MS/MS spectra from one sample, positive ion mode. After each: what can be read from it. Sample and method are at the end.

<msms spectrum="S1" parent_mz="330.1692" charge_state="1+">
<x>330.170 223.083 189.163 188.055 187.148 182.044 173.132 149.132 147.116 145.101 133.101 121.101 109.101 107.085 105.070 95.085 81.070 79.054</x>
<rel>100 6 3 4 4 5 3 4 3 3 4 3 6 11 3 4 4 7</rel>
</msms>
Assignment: Ion formula C19H24NO4+; adduct and structure open. It comes off at 5.1 min.
Peaks:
- 79.054: C6H7+
- 81.070: C6H9+
- 95.085: C7H11+
- 105.070: C8H9+
- 107.085: C8H11+
- 109.101: C8H13+
- 145.101: C11H13+
- 149.132: C11H17+
- 173.132: C13H17+
- 182.044: C8H8NO4+
- 187.148: C14H19+
- 189.163: C14H21+
- 223.083: C11H13NO4+•
- 330.170: C19H24NO4+ precursor

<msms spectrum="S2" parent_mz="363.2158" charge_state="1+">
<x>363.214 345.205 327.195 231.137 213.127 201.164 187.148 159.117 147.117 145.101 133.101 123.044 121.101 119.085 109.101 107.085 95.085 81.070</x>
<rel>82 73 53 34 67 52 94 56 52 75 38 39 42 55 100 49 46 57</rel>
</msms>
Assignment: Likely formula C21H30O5 ([M+H]+, ion C21H31O5+). It comes off at 5.1 min.
Peaks:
- 81.070: C6H9+
- 95.085: C7H11+
- 107.085: C8H11+
- 109.101: C8H13+
- 119.085: C9H11+
- 123.044: C7H7O2+
- 145.101: C11H13+
- 159.117: C12H15+
- 187.148: C14H19+
- 201.164: C15H21+
- 213.127: C15H17O+
- 231.137: C15H19O2+
- 327.195: C21H27O3+ (loss of 2 H2O)
- 345.205: C21H29O4+ (loss of H2O)
- 363.214: C21H31O5+ precursor

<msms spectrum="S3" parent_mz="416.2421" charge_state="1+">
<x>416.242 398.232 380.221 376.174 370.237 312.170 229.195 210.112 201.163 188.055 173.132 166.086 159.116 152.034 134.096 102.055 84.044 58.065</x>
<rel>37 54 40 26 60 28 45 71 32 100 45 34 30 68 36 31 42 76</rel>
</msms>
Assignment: Likely formula C24H33NO5 ([M+H]+, ion C24H34NO5+). It comes off at 5.1 min.
Peaks:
- 58.065: C3H8N+
- 84.044: C4H6NO+
- 102.055: C4H8NO2+
- 134.096: C9H12N+
- 152.034: C7H6NO3+
- 159.116: C12H15+
- 166.086: C9H12NO2+
- 173.132: C13H17+
- 188.055: C7H10NO5+
- 201.163: C15H21+
- 210.112: C11H16NO3+
- 229.195: C17H25+
- 370.237: C23H32NO3+ (loss of CH2O2)
- 380.221: C24H30NO3+ (loss of 2 H2O)
- 398.232: C24H32NO4+ (loss of H2O)
- 416.242: C24H34NO5+ precursor

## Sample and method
Source: Alternaria
Acquired on: Q Exactive
Method: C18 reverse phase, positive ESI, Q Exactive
Time: 3 weeks
Extract: ethyl acetate
Material: fungal culture extract
Title: Chemical and Genetic Fungal Diversity
Repository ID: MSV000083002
